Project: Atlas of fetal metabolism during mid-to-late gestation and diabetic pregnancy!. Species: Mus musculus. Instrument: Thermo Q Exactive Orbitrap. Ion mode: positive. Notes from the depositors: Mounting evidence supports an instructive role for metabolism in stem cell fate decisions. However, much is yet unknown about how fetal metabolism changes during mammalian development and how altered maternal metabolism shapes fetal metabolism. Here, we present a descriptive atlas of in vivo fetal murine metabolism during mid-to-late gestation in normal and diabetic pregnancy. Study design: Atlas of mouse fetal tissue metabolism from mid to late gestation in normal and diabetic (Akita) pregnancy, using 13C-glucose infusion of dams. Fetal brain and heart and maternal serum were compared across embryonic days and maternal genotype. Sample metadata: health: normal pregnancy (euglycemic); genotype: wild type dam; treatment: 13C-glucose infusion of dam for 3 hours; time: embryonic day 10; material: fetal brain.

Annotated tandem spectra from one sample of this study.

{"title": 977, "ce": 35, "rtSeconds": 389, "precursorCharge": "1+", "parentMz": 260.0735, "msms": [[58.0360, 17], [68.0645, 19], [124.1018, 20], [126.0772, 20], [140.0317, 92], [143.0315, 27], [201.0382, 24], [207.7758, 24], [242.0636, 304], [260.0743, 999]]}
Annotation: Composition C8H15NNaO7+; not identified further.
Peak assignments: 260.0743 = C8H15NNaO7+ (precursor); 242.0636 = C8H13NNaO6+ loss of H2O; 201.0382 = C6H10NaO6+ loss of C2H5NO; 143.0315 = C4H8NaO4+ loss of C4H7NO3; 140.0317 = C4H7NNaO3+ loss of C4H8O4

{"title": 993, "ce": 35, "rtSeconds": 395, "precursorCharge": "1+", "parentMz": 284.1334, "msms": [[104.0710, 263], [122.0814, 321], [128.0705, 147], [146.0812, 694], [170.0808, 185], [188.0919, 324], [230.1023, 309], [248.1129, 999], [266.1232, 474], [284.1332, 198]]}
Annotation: C10H21NO8, [M+H]+: OC(CO)C(O)C(O)C(C=O)NCC(O)C(O)CO or an isomer (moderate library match).
Peak assignments: 284.1332 = C10H22NO8+ (precursor); 266.1232 = C10H20NO7+ loss of H2O; 248.1129 = C10H18NO6+ loss of 2 H2O; 230.1023 = C10H16NO5+ loss of 3 H2O; 188.0919 = C8H14NO4+ loss of C2H8O4; 170.0808 = C8H12NO3+ loss of C2H10O5; 146.0812 = C6H12NO3+ loss of C4H10O5; 128.0705 = C6H10NO2+ loss of C4H12O6; 122.0814 = C4H12NO3+ loss of C6H10O5; 104.0710 = C4H10NO2+ loss of C6H12O6

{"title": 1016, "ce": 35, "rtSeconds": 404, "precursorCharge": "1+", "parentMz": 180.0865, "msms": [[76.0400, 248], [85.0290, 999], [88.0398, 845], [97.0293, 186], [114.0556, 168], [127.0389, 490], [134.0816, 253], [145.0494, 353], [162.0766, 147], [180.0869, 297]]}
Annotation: Likely formula C6H13NO5 ([M+H]+, ion C6H14NO5+).
Structure candidates for C6H13NO5 [M+H]+, most likely first: 2-(2,3,4-trihydroxybutylamino)acetic acid, O=C(O)CNCC(O)C(O)CO, p=0.42; Tricine, O=C(O)CNC(CO)(CO)CO, p=0.22; 2-amino-3-(2,3-dihydroxypropoxy)propanoic acid, NC(COCC(O)CO)C(=O)O, p=0.05; not listed, p=0.31
Peak assignments: 180.0869 = C6H14NO5+ (precursor); 162.0766 = C6H12NO4+ loss of H2O; 145.0494 = C6H9O4+ loss of H2O + NH3; 134.0816 = C5H12NO3+ loss of CH2O2; 127.0389 = C6H7O3+ loss of 2 H2O + NH3; 114.0556 = C5H8NO2+ loss of CH6O3; 97.0293 = C5H5O2+ loss of CH9NO3; 88.0398 = C3H6NO2+ loss of C3H8O3; 85.0290 = C4H5O2+ loss of C2H9NO3; 76.0400 = C2H6NO2+ loss of C4H8O3

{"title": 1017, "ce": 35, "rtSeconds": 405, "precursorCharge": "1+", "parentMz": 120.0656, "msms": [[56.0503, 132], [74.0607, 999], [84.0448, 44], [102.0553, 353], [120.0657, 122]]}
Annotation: Likely formula C4H9NO3 ([M+H]+, ion C4H10NO3+). Class: Carboxylic acids and derivatives.
Structure candidates for C4H9NO3 [M+H]+, most likely first: threonine, CC(O)C(N)C(=O)O, p=0.16; not listed, p=0.84
Peak assignments: 120.0657 = C4H10NO3+ (precursor); 102.0553 = C4H8NO2+ loss of H2O; 84.0448 = C4H6NO+ loss of 2 H2O; 74.0607 = C3H8NO+ loss of CH2O2; 56.0503 = C3H6N+ loss of CH2O2 + H2O

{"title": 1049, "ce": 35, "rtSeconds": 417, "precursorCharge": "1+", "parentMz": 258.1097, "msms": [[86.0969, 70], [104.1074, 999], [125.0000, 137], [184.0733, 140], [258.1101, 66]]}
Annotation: [M+H]+, C8H20NO6P, C[N+](C)(C)CCOP(=O)([O-])OCC(O)CO, Glycero-3-phosphocholine [level 2]. (Lipids and lipid-like molecules > Glycerophospholipids).
Peak assignments: 258.1101 = C8H21NO6P+ (precursor); 184.0733 = C5H15NO4P+ loss of C3H6O2; 125.0000 = C2H6O4P+ loss of C6H15NO2; 104.1074 = C5H14NO+ loss of C3H7O5P; 86.0969 = C5H12N+ loss of C3H9O6P

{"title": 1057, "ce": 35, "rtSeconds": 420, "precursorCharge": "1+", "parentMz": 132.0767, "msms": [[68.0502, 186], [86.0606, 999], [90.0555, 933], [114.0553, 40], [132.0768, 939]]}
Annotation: C4H9N3O2, seen as [M+H]+. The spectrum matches Creatine, NC(=N)N(C)CC(=O)O (MSI level 2). (Organic acids and derivatives / Carboxylic acids and derivatives).
Peak assignments: 132.0768 = C4H10N3O2+ (precursor); 90.0555 = C3H8NO2+ loss of CH2N2

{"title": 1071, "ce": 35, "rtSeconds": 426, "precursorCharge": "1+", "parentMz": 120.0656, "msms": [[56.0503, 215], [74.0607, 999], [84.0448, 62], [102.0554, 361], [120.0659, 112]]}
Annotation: Likely formula C4H9NO3 ([M+H]+, ion C4H10NO3+). Class: Carboxylic acids and derivatives.
Structure candidates for C4H9NO3 [M+H]+, most likely first: threonine, CC(O)C(N)C(=O)O, p=0.16; not listed, p=0.84
Peak assignments: 120.0659 = C4H10NO3+ (precursor); 102.0554 = C4H8NO2+ loss of H2O; 84.0448 = C4H6NO+ loss of 2 H2O; 74.0607 = C3H8NO+ loss of CH2O2; 56.0503 = C3H6N+ loss of CH2O2 + H2O

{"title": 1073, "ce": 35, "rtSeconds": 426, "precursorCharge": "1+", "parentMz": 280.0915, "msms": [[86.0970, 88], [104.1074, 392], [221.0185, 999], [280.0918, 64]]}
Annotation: Glycero-3-phosphocholine, C[N+](C)(C)CCOP(=O)([O-])OCC(O)CO; C8H20NO6P, [M+Na]+. No standard was run. Class: Glycerophospholipids.
Structure candidates for C8H20NO6P [M+Na]+, most likely first: Glycero-3-phosphocholine, C[N+](C)(C)CCOP(=O)([O-])OCC(O)CO, p=0.98; not listed, p=0.02
Peak assignments: 280.0918 = C8H20NNaO6P+ (precursor); 221.0185 = C5H11NaO6P+ from *CCOP(=O)([O-])OCC(O)CO; 104.1074 = C5H14NO+ choline; 86.0970 = C5H12N+ loss of C3H8NaO6P

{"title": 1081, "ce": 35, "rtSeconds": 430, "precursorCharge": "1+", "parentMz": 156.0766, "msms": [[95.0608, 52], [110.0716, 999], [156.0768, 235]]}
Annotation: histidine, NC(Cc1c[nH]cn1)C(=O)O; C6H9N3O2, [M+H]+. No standard was run. Class: Carboxylic acids and derivatives.
Structure candidates for C6H9N3O2 [M+H]+, most likely first: histidine, NC(Cc1c[nH]cn1)C(=O)O, p=0.91; not listed, p=0.09
Peak assignments: 156.0768 = C6H10N3O2+ (precursor); 110.0716 = C5H8N3+ histidine immonium; 95.0608 = C5H7N2+ loss of CH3NO2

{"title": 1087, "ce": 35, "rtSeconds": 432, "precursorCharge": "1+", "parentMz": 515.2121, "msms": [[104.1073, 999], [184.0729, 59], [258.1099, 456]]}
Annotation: Composition C16H41N2O12P2+; not identified further. Class: Glycerophospholipids.
Structure candidates for C8H20NO6P [2M+H]+, most likely first: Glycero-3-phosphocholine, C[N+](C)(C)CCOP(=O)([O-])OCC(O)CO, p=0.30; not listed, p=0.70
Peak assignments: 258.1099 = C8H21NO6P+; 184.0729 = C5H15NO4P+; 104.1073 = C5H14NO+

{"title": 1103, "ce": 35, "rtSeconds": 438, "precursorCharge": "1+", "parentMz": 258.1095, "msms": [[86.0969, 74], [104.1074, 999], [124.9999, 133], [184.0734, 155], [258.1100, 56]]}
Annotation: [M+H]+, C8H20NO6P, C[N+](C)(C)CCOP(=O)([O-])OCC(O)CO, Glycero-3-phosphocholine [level 2]. Class: Lipids and lipid-like molecules / Glycerophospholipids.
Peak assignments: 258.1100 = C8H21NO6P+ (precursor); 184.0734 = C5H15NO4P+ loss of C3H6O2; 124.9999 = C2H6O4P+ loss of C6H15NO2; 104.1074 = C5H14NO+ loss of C3H7O5P; 86.0969 = C5H12N+ loss of C3H9O6P

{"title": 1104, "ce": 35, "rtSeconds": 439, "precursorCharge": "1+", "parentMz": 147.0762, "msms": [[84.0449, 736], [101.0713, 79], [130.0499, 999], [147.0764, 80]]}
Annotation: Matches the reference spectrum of Glutamine. Formula C5H10N2O3, ion [M+H]+, structure N=C(O)CCC(N)C(=O)O. Regioisomers cannot be ruled out by MS2. Class: Organic acids and derivatives / Carboxylic acids and derivatives.
Peak assignments: 147.0764 = C5H11N2O3+ (precursor); 130.0499 = C5H8NO3+ loss of NH3; 101.0713 = C4H9N2O+ loss of CH2O2; 84.0449 = C4H6NO+ loss of CH5NO2
